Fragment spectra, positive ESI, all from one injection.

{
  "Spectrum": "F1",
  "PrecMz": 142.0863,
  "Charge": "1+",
  "peakList": [[142.0863, 9, "C7H12NO2+ precursor"], [114.0552, 13, "C5H8NO2+ loss of C2H4"], [100.0761, 100, "C5H10NO+ loss of C2H2O"], [100.0397, 6, "C4H6NO2+ loss of C3H6"], [86.0606, 5, "C4H8NO+ loss of C3H4O"], [82.0294, 32, "C4H4NO+ loss of C3H8O"]]
}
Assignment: Composition C7H12NO2+; not identified further. Estimated probability 1.00. Retention time: 371 s.

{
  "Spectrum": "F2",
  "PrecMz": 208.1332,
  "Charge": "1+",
  "peakList": [[208.1332, 100, "C12H18NO2+ precursor"], [193.8696, 2], [191.1069, 3, "C12H15O2+ loss of NH3"], [190.1233, 2, "C12H16NO+ loss of H2O"], [190.0327, 2], [184.9086, 4], [166.0860, 2, "C9H12NO2+ loss of C3H6"], [163.1101, 2], [151.0728, 2], [149.9403, 6], [149.0598, 32, "C9H9O2+ loss of C3H9N"], [148.0758, 3, "C9H10NO+ loss of C3H8O"], [147.1169, 3, "C11H15+ loss of CH3NO2"], [139.0728, 8], [131.0494, 36, "C9H7O+ loss of C3H11NO"], [127.0726, 3], [121.0650, 4, "C8H9O+ loss of C4H9NO"], [119.0857, 10, "C9H11+ loss of C3H7NO2"], [107.0496, 22, "C7H7O+"], [105.0705, 4, "C8H9+"], [103.0548, 23, "C8H7+"], [95.1173, 2], [91.0548, 3, "C7H7+"], [81.0339, 2, "C5H5O+"], [79.0550, 4, "C6H7+"], [75.1005, 2]]
}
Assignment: Composition C12H18NO2+; not identified further. Estimated probability 1.00. Retention time: 379 s.

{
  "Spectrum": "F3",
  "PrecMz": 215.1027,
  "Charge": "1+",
  "peakList": [[215.1053, 6, "C9H15N2O4+ precursor"], [198.1128, 5], [183.0763, 8, "C8H11N2O3+ loss of CH4O"], [172.9884, 13], [155.0815, 33, "C7H11N2O2+ loss of C2H4O2"], [154.9780, 11], [127.0870, 7, "C6H11N2O+ loss of C3H4O3"], [118.8807, 7], [104.0710, 96, "C4H10NO2+"], [86.0970, 5, "C5H12N+"], [84.0450, 100, "C4H6NO+"], [70.0657, 5, "C4H8N+"]]
}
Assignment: Likely formula C9H14N2O4 ([M+H]+, ion C9H15N2O4+). Class: Carboxylic acids and derivatives. Estimated probability 0.81. Retention time: 345 s.
Candidates for C9H14N2O4 [M+H]+, with the chance of each: COC(=O)C(C)NC(=O)C1CCC(=O)N1 18%; not listed 82%

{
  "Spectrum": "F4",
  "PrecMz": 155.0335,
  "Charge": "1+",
  "peakList": [[155.0341, 26, "C7H7O4+ precursor"], [137.0235, 5, "C7H5O3+ loss of H2O"], [127.0729, 17], [127.0392, 18, "C6H7O3+ loss of CO"], [109.0652, 11], [109.0288, 46, "C6H5O2+ loss of CH2O2"], [99.0445, 51, "C5H7O2+ loss of C2O2"], [83.0135, 9, "C4H3O2+ loss of C3H4O2"], [81.0341, 100, "C5H5O+ loss of C2H2O3"], [71.0499, 83, "C4H7O+ loss of C3O3"]]
}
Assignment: Level 2: patulin | C7H6O4 | [M+H]+ | O=C1C=C2C(=CCOC2O)O1. (Organoheterocyclic compounds / Pyrans). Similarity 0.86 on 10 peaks. Retention time: 340 s.

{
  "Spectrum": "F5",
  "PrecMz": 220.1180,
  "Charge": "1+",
  "peakList": [[220.1179, 34, "C9H18NO5+ precursor"], [202.1074, 31, "C9H16NO4+ loss of H2O"], [184.0969, 23, "C9H14NO3+ loss of 2 H2O"], [142.0863, 8, "C7H12NO2+ loss of C2H6O3"], [124.0759, 18, "C7H10NO+ loss of C2H8O4"], [116.0345, 19, "C4H6NO3+ from *C(=O)NCCC(=O)O"], [103.0758, 8, "C5H11O2+ from *C(O)C(C)(C)CO"], [98.0241, 10, "C4H4NO2+"], [95.0496, 6, "C6H7O+"], [90.0555, 100, "C3H8NO2+"], [85.0654, 10, "C5H9O+"], [72.0451, 7, "C3H6NO+"]]
}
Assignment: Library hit: pantothenic acid; C9H17NO5; [M+H]+; OCC(C)(C)C(O)C(=O)NCCC(=O)O. Retention time: 397 s.

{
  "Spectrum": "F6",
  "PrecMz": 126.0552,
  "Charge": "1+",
  "peakList": [[126.0551, 36, "C6H8NO2+ precursor"], [120.9811, 38], [108.0448, 100, "C6H6NO+ loss of H2O"], [107.9508, 5], [102.9707, 34], [98.0606, 5, "C5H8NO+ loss of CO"], [84.9603, 94], [84.0450, 16, "C4H6NO+ loss of C2H2O"], [80.0501, 74, "C5H6N+ loss of CH2O2"]]
}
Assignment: Composition C6H8NO2+; not identified further. Possibly formed in the source. Estimated probability 0.93. Retention time: 395 s.

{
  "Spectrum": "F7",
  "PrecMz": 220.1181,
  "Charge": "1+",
  "peakList": [[220.1180, 28, "C9H18NO5+ precursor"], [202.1082, 32, "C9H16NO4+ loss of H2O"], [191.9710, 4], [184.0968, 20, "C9H14NO3+ loss of 2 H2O"], [149.9611, 6], [145.9662, 4], [142.0862, 7, "C7H12NO2+ loss of C2H6O3"], [125.9610, 6], [124.0759, 18, "C7H10NO+ loss of C2H8O4"], [116.0345, 18, "C4H6NO3+ from *C(=O)NCCC(=O)O"], [103.0757, 5, "C5H11O2+ from *C(O)C(C)(C)CO"], [98.0244, 7, "C4H4NO2+"], [95.0496, 4, "C6H7O+"], [90.9482, 6], [90.0555, 100, "C3H8NO2+"], [85.0652, 9, "C5H9O+"], [72.0451, 7, "C3H6NO+"], [70.0293, 4, "C3H4NO+"]]
}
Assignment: Level 2: pantothenic acid | C9H17NO5 | [M+H]+ | CC(C)(CO)C(O)C(=O)NCCC(=O)O. Retention time: 373 s.

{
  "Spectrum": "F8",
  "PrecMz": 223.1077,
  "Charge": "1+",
  "peakList": [[177.1023, 13, "C10H13N2O+ loss of CH2O2"], [166.0864, 38, "C9H12NO2+ from *NC(Cc1ccccc1)C(=O)O"], [120.0811, 100, "C8H10N+ phenylalanine immonium"]]
}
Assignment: [M+H]+, C11H14N2O3, NCC(=O)NC(Cc1ccccc1)C(=O)O, Glycyl-L-phenylalanine [level 2]. Retention time: 346 s.

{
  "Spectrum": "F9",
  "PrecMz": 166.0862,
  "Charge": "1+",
  "peakList": [[166.0863, 32, "C9H12NO2+ precursor"], [148.0758, 6], [121.0650, 13], [120.0811, 100, "C8H10N+ loss of CH2O2"], [103.0546, 7, "C8H7+ loss of CH5NO2"]]
}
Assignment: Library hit: Phenylalanine; C9H11NO2; [M+H]+; NC(Cc1ccccc1)C(=O)O. Compound class: Organic acids and derivatives / Carboxylic acids and derivatives. Retention time: 368 s.

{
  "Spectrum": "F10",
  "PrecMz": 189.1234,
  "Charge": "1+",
  "peakList": [[189.1237, 19, "C8H17N2O3+ precursor"], [165.0213, 11], [129.0911, 9, "C7H13O2+ loss of CH4N2O"], [114.0917, 21, "C6H12NO+ loss of C2H5NO2"], [97.0652, 9, "C6H9O+ loss of C2H8N2O2"], [96.0814, 5, "C6H10N+ loss of C2H7NO3"], [89.0238, 21, "C3H5O3+"], [87.0558, 9, "C3H7N2O+"], [86.0971, 7, "C5H12N+"], [85.0402, 23, "C3H5N2O+"], [74.0607, 5, "C3H8NO+"], [73.0655, 100, "C4H9O+"], [71.0499, 6, "C4H7O+"], [71.0134, 9, "C3H3O2+"]]
}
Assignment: Composition C8H17N2O3+; not identified further. Estimated probability 0.99. Retention time: 379 s.

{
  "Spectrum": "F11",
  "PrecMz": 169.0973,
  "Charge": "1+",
  "peakList": [[169.0964, 100, "C8H13N2O2+ precursor"], [151.0861, 9, "C8H11N2O+ loss of H2O"], [145.9241, 9], [141.1025, 8, "C7H13N2O+ loss of CO"], [121.0758, 3, "C7H9N2+ loss of CH4O2"], [111.0439, 4, "C6H7O2+ loss of C2H6N2"], [109.9029, 3], [109.0647, 4, "C7H9O+ loss of CH4N2O"], [98.0605, 21, "C5H8NO+ loss of C3H5NO"], [96.0811, 5, "C6H10N+ loss of C2H3NO2"], [95.0684, 12], [72.0450, 10, "C3H6NO+ loss of C5H7NO"], [70.0659, 78, "C4H8N+ loss of C4H5NO2"]]
}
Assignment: Composition C8H13N2O2+; not identified further. Class: Carboxylic acids and derivatives. Estimated probability 1.00. Retention time: 344 s.

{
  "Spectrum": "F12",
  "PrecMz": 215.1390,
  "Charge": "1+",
  "peakList": [[215.1390, 25, "C10H19N2O3+ precursor"], [197.1286, 36, "C10H17N2O2+ loss of H2O"], [187.1439, 8, "C9H19N2O2+ loss of CO"], [172.9882, 12], [169.1335, 100, "C9H17N2O+ loss of CH2O2"], [154.9785, 8], [153.1022, 5, "C8H13N2O+ loss of C2H6O2"], [141.1386, 20, "C8H17N2+ loss of C2H2O3"], [141.1023, 58, "C7H13N2O+ loss of C3H6O2"], [126.1279, 6, "C8H16N+ loss of C2H3NO3"], [118.8808, 11], [116.0711, 13, "C5H10NO2+ loss of C5H9NO"], [114.0918, 9, "C6H12NO+"], [113.1078, 6, "C6H13N2+"], [113.0711, 7, "C5H9N2O+"], [101.0713, 4, "C4H9N2O+"], [86.0970, 50, "C5H12N+"], [85.0402, 7, "C3H5N2O+"], [84.0814, 4, "C5H10N+"], [84.0450, 5, "C4H6NO+"], [74.0606, 7, "C3H8NO+"], [70.0658, 6, "C4H8N+"]]
}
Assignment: Likely formula C10H18N2O3 ([M+H]+, ion C10H19N2O3+). Estimated probability 0.96. Retention time: 395 s.
Candidates for C10H18N2O3 [M+H]+, with the chance of each: CC(C)CC1NC(=O)C(C(C)O)NC1=O 23%; 3-butan-2-yl-6-(1-hydroxyethyl)piperazine-2,5-dione, CCC(C)C1NC(=O)C(C(C)O)NC1=O (in silico) 10%; CC(C)CC1NC(C(C)C(=O)O)NC1=O 3%; not listed 64%

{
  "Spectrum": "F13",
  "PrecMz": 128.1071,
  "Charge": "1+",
  "peakList": [[128.1071, 69, "C7H14NO+ precursor"], [110.0321, 14], [86.0970, 100, "C5H12N+ loss of C2H2O"], [86.0606, 10, "C4H8NO+ loss of C3H6"], [82.0374, 6], [72.0451, 14, "C3H6NO+ loss of C4H8"]]
}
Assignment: Composition C7H14NO+; not identified further. Estimated probability 1.00. Retention time: 377 s.

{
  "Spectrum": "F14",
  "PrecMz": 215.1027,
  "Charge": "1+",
  "peakList": [[215.1038, 4, "C9H15N2O4+ precursor"], [197.0920, 29, "C9H13N2O3+ loss of H2O"], [172.9890, 12], [155.0815, 43, "C7H11N2O2+ loss of C2H4O2"], [154.9778, 8], [127.0868, 43, "C6H11N2O+ loss of C3H4O3"], [118.8806, 10], [116.0712, 6, "C5H10NO2+ loss of C4H5NO2"], [104.0710, 87, "C4H10NO2+"], [99.0922, 12, "C5H11N2+"], [88.0763, 4, "C4H10NO+"], [85.0403, 4, "C3H5N2O+"], [84.0450, 100, "C4H6NO+"], [72.0815, 4, "C4H10N+"], [70.0659, 4, "C4H8N+"]]
}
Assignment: Likely formula C9H14N2O4 ([M+H]+, ion C9H15N2O4+). Class: Carboxylic acids and derivatives. Estimated probability 0.81. Retention time: 369 s.
Candidates for C9H14N2O4 [M+H]+, with the chance of each: COC(=O)C(C)NC(=O)C1CCC(=O)N1 18%; not listed 82%

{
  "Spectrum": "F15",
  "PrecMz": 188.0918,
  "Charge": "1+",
  "peakList": [[188.0917, 4, "C8H14NO4+ precursor"], [156.0656, 48, "C7H10NO3+ loss of CH4O"], [146.0813, 29, "C6H12NO3+ loss of C2H2O"], [142.0867, 6, "C7H12NO2+ loss of CH2O2"], [129.0548, 4, "C6H9O3+ loss of C2H5NO"], [128.0708, 75, "C6H10NO2+ loss of C2H4O2"], [114.0553, 100, "C5H8NO2+ loss of C3H6O2"], [100.0763, 4, "C5H10NO+ loss of C3H4O3"], [86.0606, 96, "C4H8NO+"], [84.0449, 9, "C4H6NO+"]]
}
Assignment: Likely formula C8H13NO4 ([M+H]+, ion C8H14NO4+). Estimated probability 0.86. Retention time: 377 s.
Candidates for C8H13NO4 [M+H]+, with the chance of each: methyl (2S,4R)-1-acetyl-4-hydroxypyrrolidine-2-carboxylate, COC(=O)C1CC(O)CN1C(C)=O 9%; methyl (Z)-2-acetamido-4-methoxybut-2-enoate, COCC=C(NC(C)=O)C(=O)OC 6%; not listed 85%

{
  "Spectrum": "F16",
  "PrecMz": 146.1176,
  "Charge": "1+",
  "peakList": [[146.1176, 20, "C7H16NO2+ precursor"], [128.1073, 27, "C7H14NO+ loss of H2O"], [128.0790, 7], [128.0421, 10], [118.9675, 5], [118.0655, 45], [118.0582, 12], [117.0555, 6], [104.1074, 39, "C5H14NO+ loss of C2H2O"], [100.0762, 5, "C5H10NO+ loss of C2H6O"], [100.0478, 38], [99.0445, 6], [91.0547, 6], [87.0810, 14, "C5H11O+ loss of C2H5NO"], [86.0971, 100, "C5H12N+ loss of C2H4O2"], [86.0322, 7], [85.0291, 5], [72.0532, 14], [72.0451, 14, "C3H6NO+ loss of C4H10O"], [71.0498, 8, "C4H7O+ loss of C3H9NO"]]
}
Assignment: Composition C7H16NO2+; not identified further. Estimated probability 1.00. Retention time: 349 s.

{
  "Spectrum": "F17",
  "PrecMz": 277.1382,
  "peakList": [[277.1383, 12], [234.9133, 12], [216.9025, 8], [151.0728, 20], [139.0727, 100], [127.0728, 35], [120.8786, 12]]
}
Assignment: Not annotated. Retention time: 353 s.

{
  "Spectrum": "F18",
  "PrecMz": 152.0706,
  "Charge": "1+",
  "peakList": [[152.0709, 39, "C8H10NO2+ precursor"], [134.0604, 5, "C8H8NO+ loss of H2O"], [110.0604, 100, "C6H8NO+ loss of C2H2O"], [109.1015, 5], [107.0859, 4], [107.0495, 62, "C7H7O+ loss of CH3NO"], [95.0495, 5, "C6H7O+ loss of C2H3NO"], [92.9008, 9], [83.0498, 52, "C5H7O+ loss of C3H3NO"], [82.0657, 38, "C5H8N+ loss of C3H2O2"]]
}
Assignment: Composition C8H10NO2+; not identified further. Estimated probability 1.00. Retention time: 364 s.

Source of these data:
Study organism: Streptomyces
Mass spectrometer: Q Exactive
This injection: extract: methanol
Data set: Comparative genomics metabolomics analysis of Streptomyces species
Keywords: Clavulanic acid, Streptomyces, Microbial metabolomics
